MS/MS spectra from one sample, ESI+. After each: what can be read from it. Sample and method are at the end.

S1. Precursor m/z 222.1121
180.102   100 = C10H14NO2+ (C2H2O lost)
222.112   78 = precursor
97.088   70
135.080   50 = C9H11O+ (C3H5NO2 lost)
162.091   40 = C10H12NO+ (C2H4O2 lost)
163.075   32 = C10H11O2+ (C2H5NO lost)
117.070   19 = C9H9+
145.065   17 = C10H9O+ (C2H7NO2 lost)
181.086   17 = C10H13O3+ (C2H3N lost)
139.099   17
Assignment: Composition C12H16NO3+; not identified further. Estimated probability 1.00. RT 2.1 min.

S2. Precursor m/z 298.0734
252.068   100 = C12H14NO3S+ (CH2O2 lost)
298.074   42 = precursor
206.063   38 = C11H12NOS+ (C2H4O4 lost)
253.072   9
208.096   8 = C11H14NO3+ (C2H2O2S lost)
173.083   7
130.065   6 = C9H8N+
210.058   5 = C10H12NO2S+ (C3H4O3 lost)
234.058   5 = C12H12NO2S+ (CH2O2 + H2O lost)
176.070   5 = C10H10NO2+
Assignment: Composition C13H16NO5S+; not identified further. Estimated probability 0.98. RT 2.1 min.

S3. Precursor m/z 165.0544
123.044   100 = C7H7O2+ (C2H2O lost)
79.054   62 = C6H7+ (C3H2O3 lost)
165.054   49 = precursor
147.044   27 = C9H7O2+ (H2O lost)
119.049   21 = C8H7O+ (CH2O2 lost)
91.054   18 = C7H7+ (C2H2O3 lost)
124.047   16
95.049   16 = C6H7O+ (C3H2O2 lost)
119.085   16
55.018   14 = C3H3O+
Assignment: Composition C9H9O3+; not identified further. Estimated probability 1.00. RT 2.1 min.

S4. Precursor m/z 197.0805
123.044   100 = C7H7O2+ (C3H6O2 lost)
95.049   89 = C6H7O+
97.028   70 = C5H5O2+
57.034   29 = C3H5O+
197.080   21 = precursor
79.054   19 = C6H7+
179.070   18 = C10H11O3+ (H2O lost)
161.059   17 = C10H9O2+ (2 H2O lost)
125.023   15 = C6H5O3+ (C4H8O lost)
113.059   15 = C6H9O2+ (C4H4O2 lost)
Assignment: Composition C10H13O4+; not identified further. Estimated probability 1.00. RT 2.2 min.

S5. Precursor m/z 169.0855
83.049   100 = C5H7O+ (C4H6O2 lost)
95.049   52 = C6H7O+ (C3H6O2 lost)
105.070   49 = C8H9+ (CH2O2 + H2O lost)
151.075   45 = C9H11O2+ (H2O lost)
123.080   44 = C8H11O+ (CH2O2 lost)
109.065   42 = C7H9O+ (C2H4O2 lost)
95.085   39 = C7H11+ (C2H2O3 lost)
109.028   37 = C6H5O2+ (C3H8O lost)
67.054   36 = C5H7+
169.085   35 = precursor
Assignment: Composition C9H13O3+; not identified further. Estimated probability 0.99. RT 2.2 min.

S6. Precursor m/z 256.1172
60.045   100 = C2H6NO+
95.049   24 = C6H7O+
121.028   24 = C7H5O2+
179.070   12 = C10H11O3+ (C2H7NO2 lost)
74.060   10 = C3H8NO+
98.060   9 = C5H8NO+
256.118   9 = precursor
123.044   8 = C7H7O2+
56.965   7
211.143   7
Assignment: Tentative composition C12H18NO5+. Estimated probability 0.81. RT 2.2 min.

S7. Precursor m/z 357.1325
161.059   100 = C10H9O2+
105.070   14 = C8H9+
133.065   12 = C9H9O+
95.049   11 = C6H7O+
179.070   6 = C10H11O3+
162.063   6
119.049   5 = C8H7O+
357.132   3 = precursor
137.060   2
79.054   1
Assignment: Composition C20H21O6+; not identified further. Estimated probability 1.00. RT 2.2 min.

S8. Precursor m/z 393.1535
95.049   100 = C6H7O+
161.059   32 = C10H9O2+
179.070   25 = C10H11O3+
123.044   24 = C7H7O2+
119.049   23 = C8H7O+
107.049   21 = C7H7O+
133.065   17 = C9H9O+
105.070   16 = C8H9+
79.054   16 = C6H7+
135.044   15 = C8H7O2+
Assignment: Tentative composition C20H25O8+. Estimated probability 0.81. RT 2.2 min.
Structure candidates, most likely first: Vermiculine, CC(=O)CC1CCC(=O)C=CC(=O)OC(CC(C)=O)CCC(=O)C=CC(=O)O1 as [M+H]+ (0.19); Diplopyrone, CC(O)C1C=CC2OC(=O)C=CC2O1 as [2M+H]+ (0.10); Diplobifuranylone D, CC(O)C1C=CC(C2C=CC(=O)O2)O1 as [2M+H]+ (0.03); not listed (0.68)

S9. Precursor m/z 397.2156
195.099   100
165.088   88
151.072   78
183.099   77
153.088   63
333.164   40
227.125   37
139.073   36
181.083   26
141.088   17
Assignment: Unknown. RT 2.3 min.

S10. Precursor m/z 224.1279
224.128   100 = precursor
182.117   38 = C10H16NO2+ (C2H2O lost)
165.091   32 = C10H13O2+ (C2H5NO lost)
119.085   25 = C9H11+
164.107   19 = C10H14NO+ (C2H4O2 lost)
123.080   17 = C8H11O+
81.070   15 = C6H9+
141.091   14 = C8H13O2+ (C4H5NO lost)
137.096   14 = C9H13O+ (C3H5NO2 lost)
183.101   11 = C10H15O3+ (C2H3N lost)
Assignment: Composition C12H18NO3+; not identified further. Estimated probability 0.99. RT 2.3 min.

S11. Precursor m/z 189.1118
139.075   100 = C8H11O2+ (CH6O2 lost)
111.080   60 = C7H11O+ (C2H6O3 lost)
157.086   36 = C8H13O3+ (CH4O lost)
115.039   29 = C5H7O3+ (C4H10O lost)
101.060   18 = C5H9O2+ (C4H8O2 lost)
113.059   13 = C6H9O2+ (C3H8O2 lost)
101.023   11 = C4H5O3+ (C5H12O lost)
129.054   7 = C6H9O3+ (C3H8O lost)
97.065   7 = C6H9O+ (C3H8O3 lost)
95.049   5 = C6H7O+ (C3H10O3 lost)
Assignment: Ion C9H17O4+, likely [M+H]+ of C9H16O4; structure open. Estimated probability 0.97. RT 2.3 min.

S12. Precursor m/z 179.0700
179.070   100 = precursor
161.059   98 = C10H9O2+ (H2O lost)
95.049   93 = C6H7O+ (C4H4O2 lost)
133.065   48 = C9H9O+ (CH2O2 lost)
105.070   44 = C8H9+ (C2H2O3 lost)
119.049   21 = C8H7O+ (C2H4O2 lost)
137.059   15 = C8H9O2+ (C2H2O lost)
151.075   10 = C9H11O2+ (CO lost)
57.034   10 = C3H5O+
111.044   9 = C6H7O2+ (C4H4O lost)
Assignment: Composition C10H11O3+; not identified further. Estimated probability 1.00. RT 2.3 min.

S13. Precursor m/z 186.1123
57.070   100 = C4H9+
102.091   95 = C5H12NO+ (C4H4O2 lost)
102.055   93 = C4H8NO2+ (C5H8O lost)
85.028   51 = C4H5O2+
81.070   32 = C6H9+
121.101   26
167.106   18
107.085   16 = C8H11+ (CH5NO3 lost)
85.065   14 = C5H9O+
70.065   12 = C4H8N+
Assignment: Composition C9H16NO3+; not identified further. Estimated probability 0.99. RT 2.4 min.

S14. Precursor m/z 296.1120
250.107   100 = C13H16NO4+ (CH2O2 lost)
232.096   61 = C13H14NO3+ (CH2O2 + H2O lost)
150.091   27 = C9H12NO+
204.101   15 = C12H14NO2+ (C2H4O4 lost)
176.107   13 = C11H14NO+
186.091   9 = C12H12NO+
121.028   8 = C7H5O2+
251.110   8
279.083   8
120.081   7 = C8H10N+
Assignment: Ion C14H18NO6+, likely [M+H]+ of C14H17NO6; structure open. Estimated probability 0.96. RT 2.4 min.

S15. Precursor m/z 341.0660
341.066   100 = precursor
219.062   37 = C10H12NaO4+
144.993   14 = C3H6NaO3S+
268.037   6 = C10H13NaO5S+•
170.000   5
121.026   5 = C5H6NaO2+
201.052   3 = C10H10NaO3+
220.066   2
280.088   2
323.055   2 = C13H16NaO6S+ (H2O lost)
Assignment: Ion C13H18NaO7S+, likely [M+Na]+ of C13H18O7S; structure open. Estimated probability 0.93. RT 2.4 min.

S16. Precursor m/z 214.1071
107.049   100 = C7H7O+
95.049   78 = C6H7O+
119.049   46 = C8H7O+ (C2H9NO3 lost)
172.097   43 = C8H14NO3+ (C2H2O lost)
79.054   40 = C6H7+
135.044   33 = C8H7O2+ (C2H9NO2 lost)
123.044   26 = C7H7O2+ (C3H9NO2 lost)
179.070   20 = C10H11O3+ (H2O + NH3 lost)
123.080   17 = C8H11O+ (C2H5NO3 lost)
133.065   17 = C9H9O+ (CH7NO3 lost)
Assignment: Composition C10H16NO4+; not identified further. Estimated probability 1.00. RT 2.4 min.

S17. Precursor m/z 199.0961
181.086   100 = C10H13O3+ (H2O lost)
115.075   89 = C6H11O2+ (C4H4O2 lost)
153.091   82 = C9H13O2+ (CH2O2 lost)
69.070   81 = C5H9+
95.049   78 = C6H7O+
97.028   54 = C5H5O2+
125.023   50 = C6H5O3+ (C4H10O lost)
97.065   50 = C6H9O+
121.065   48 = C8H9O+ (C2H6O3 lost)
135.080   42 = C9H11O+ (CH2O2 + H2O lost)
Assignment: Ion C10H15O4+, likely [M+H]+ of C10H14O4; structure open. Estimated probability 0.94. RT 2.4 min.

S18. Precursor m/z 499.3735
116.107   100 = C6H14NO+
499.373   99 = precursor
102.091   71 = C5H12NO+
123.117   15 = C9H15+
302.196   9 = C15H28NO5+
84.081   8 = C5H10N+
184.169   8 = C11H22NO+
142.122   5 = C8H16NO+
198.185   4 = C12H24NO+
316.211   4
Assignment: Ion C27H51N2O6+, likely [M+H]+ of C27H50N2O6; structure open. Estimated probability 0.97. RT 2.4 min.

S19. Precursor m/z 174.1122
86.096   100 = C5H12N+ (C3H4O3 lost)
132.102   39 = C6H14NO2+ (C2H2O lost)
128.107   33 = C7H14NO+ (CH2O2 lost)
147.044   16
119.049   6
91.054   5
87.100   3
113.096   2
133.065   2
146.060   2
Assignment: [M+H]+, C8H15NO3, CC(=O)NC(CC(C)C)C(=O)O, N-acetyl-l-leucine [level 2] The spectrum does not separate it from N-Acetyl-D-allo-isoleucine (CCC(C)C(NC(C)=O)C(=O)O). RT 2.5 min.

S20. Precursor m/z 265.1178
120.081   100 = C8H10N+
162.091   50 = C10H12NO+
166.086   21 = C9H12NO2+ (C4H5NO2 lost)
190.086   11 = C11H12NO2+ (C2H5NO2 lost)
223.093   10
139.039   5 = C7H7O3+
125.005   5
121.084   5
102.091   4 = C5H12NO+
203.106   4
Assignment: Ion C13H17N2O4+, likely [M+H]+ of C13H16N2O4; structure open. Class: Carboxylic acids and derivatives. Estimated probability 0.99. RT 2.5 min.
Structure candidates for C13H16N2O4 [M+H]+, most likely first: 2-[(2-acetamidoacetyl)amino]-3-phenylpropanoic acid, CC(=O)NCC(=O)NC(Cc1ccccc1)C(=O)O (0.16); 2-[[(2S)-2-acetamido-3-phenylpropanoyl]amino]acetic acid, CC(=O)NC(Cc1ccccc1)C(=O)NCC(=O)O (0.09); not listed (0.75)

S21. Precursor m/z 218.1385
183.101   100 = C10H15O3+ (H2O + NH3 lost)
113.023   18 = C5H5O3+
201.112   15 = C10H17O4+ (NH3 lost)
165.091   12 = C10H13O2+ (2 H2O + NH3 lost)
184.105   6
177.054   5
69.070   4
119.085   4
85.028   4
137.096   3
Assignment: Composition C10H20NO4+; not identified further. Estimated probability 1.00. RT 2.5 min.

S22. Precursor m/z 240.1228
240.123   100 = precursor
114.091   92 = C6H12NO+
181.086   70 = C10H13O3+ (C2H5NO lost)
115.075   63 = C6H11O2+
69.070   38 = C5H9+
58.065   28 = C3H8N+
97.065   27 = C6H9O+
199.097   24 = C10H15O4+ (C2H3N lost)
163.075   20 = C10H11O2+ (C2H7NO2 lost)
85.065   18 = C5H9O+
Assignment: Ion C12H18NO4+, likely [M+H]+ of C12H17NO4; structure open. Estimated probability 0.75. RT 2.6 min.

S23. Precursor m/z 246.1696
86.096   100 = C5H12N+
114.055   42 = C5H8NO2+
205.083   15
62.982   12
87.100   8
187.070   8
132.102   8 = C6H14NO2+
72.044   7 = C3H6NO+
86.060   5 = C4H8NO+
227.022   4
Assignment: Composition C12H24NO4+; not identified further. Estimated probability 0.99. RT 2.6 min.

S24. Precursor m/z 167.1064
107.085   100 = C8H11+ (C2H4O2 lost)
149.096   70 = C10H13O+ (H2O lost)
121.101   26 = C9H13+ (CH2O2 lost)
167.106   26 = precursor
79.054   20 = C6H7+ (C4H8O2 lost)
93.070   19 = C7H9+ (C3H6O2 lost)
131.085   17 = C10H11+ (2 H2O lost)
105.070   10 = C8H9+ (C2H6O2 lost)
81.070   8 = C6H9+ (C4H6O2 lost)
125.096   6 = C8H13O+ (C2H2O lost)
Assignment: Composition C10H15O2+; not identified further. Estimated probability 1.00. RT 2.6 min.

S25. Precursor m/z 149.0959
149.096   100 = precursor
93.070   41 = C7H9+ (C3H4O lost)
131.085   22 = C10H11+ (H2O lost)
55.018   18 = C3H3O+ (C7H10 lost)
121.065   16 = C8H9O+ (C2H4 lost)
79.054   15 = C6H7+ (C4H6O lost)
91.054   14 = C7H7+ (C3H6O lost)
121.101   13 = C9H13+ (CO lost)
107.085   13 = C8H11+ (C2H2O lost)
103.054   12 = C8H7+ (C2H6O lost)
Assignment: Composition C10H13O+; not identified further. Estimated probability 1.00. Co-elutes with S24, which gives this ion as a fragment: possibly formed in the source. RT 2.6 min.

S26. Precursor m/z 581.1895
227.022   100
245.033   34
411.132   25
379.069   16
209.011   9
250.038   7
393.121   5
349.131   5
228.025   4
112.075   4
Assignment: Unknown. RT 2.6 min.

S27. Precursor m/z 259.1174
181.086   100 = C10H13O3+ (C2H6O3 lost)
115.075   69 = C6H11O2+
60.045   22
81.033   22 = C5H5O+
97.065   22 = C6H9O+
55.054   19 = C4H7+
69.070   17 = C5H9+
97.028   16 = C5H5O2+
163.075   14 = C10H11O2+ (C2H8O4 lost)
79.054   12 = C6H7+
Assignment: Ion C12H19O6+, likely [M+H]+ of C12H18O6; structure open. Estimated probability 0.94. RT 2.6 min.

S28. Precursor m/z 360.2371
360.237   100 = precursor
146.117   87 = C7H16NO2+
123.117   26 = C9H15+
102.091   20 = C5H12NO+
106.086   11 = C4H12NO2+
260.149   11 = C12H22NO5+
159.065   8 = C7H11O4+
81.070   7 = C6H9+
115.039   5 = C5H7O3+
220.118   5 = C9H18NO5+
Assignment: Ion C18H34NO6+, likely [M+H]+ of C18H33NO6; structure open. Estimated probability 0.98. RT 2.7 min.
Structure candidates for C18H33NO6 [M+H]+, most likely first: COC(=O)CCC(=O)OC1CC(C)(C)N(OCC(C)(C)O)C(C)(C)C1 (0.04); CC(C)(O)CON1C(C)(C)CC(OC(=O)CCCC(=O)O)CC1(C)C (0.03); CC1(C)CC(O)CC(C)(C)N1CCOCCOC(=O)CCCC(=O)O (in silico) (0.03); not listed (0.90)

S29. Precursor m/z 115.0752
69.070   100 = C5H9+ (CH2O2 lost)
57.070   90 = C4H9+ (C2H2O2 lost)
79.054   63 = C6H7+ (2 H2O lost)
115.075   54 = precursor
97.065   51 = C6H9O+ (H2O lost)
67.054   12 = C5H7+ (CH4O2 lost)
55.054   11 = C4H7+ (C2H4O2 lost)
71.049   7 = C4H7O+ (C2H4O lost)
55.018   7 = C3H3O+ (C3H8O lost)
70.065   5
Assignment: Composition C6H11O2+; not identified further. Estimated probability 1.00. Possibly an in-source product of S27. RT 2.7 min.

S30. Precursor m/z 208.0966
108.044   100 = C6H6NO+
180.102   63 = C10H14NO2+ (CO lost)
101.060   62 = C5H9O2+
208.096   45 = precursor
120.081   36 = C8H10N+ (C3H4O3 lost)
122.060   34 = C7H8NO+ (C4H6O2 lost)
55.054   33 = C4H7+
131.085   31 = C10H11+ (CH3NO3 lost)
149.096   29 = C10H13O+ (CHNO2 lost)
162.091   22 = C10H12NO+ (CH2O2 lost)
Assignment: Composition C11H14NO3+; not identified further. Estimated probability 0.99. RT 2.7 min.

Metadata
Sample origin: Alternaria
Acquired on: Q Exactive
Sample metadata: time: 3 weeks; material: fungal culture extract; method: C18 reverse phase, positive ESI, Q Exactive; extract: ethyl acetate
Study: Chemical and Genetic Fungal Diversity
Repository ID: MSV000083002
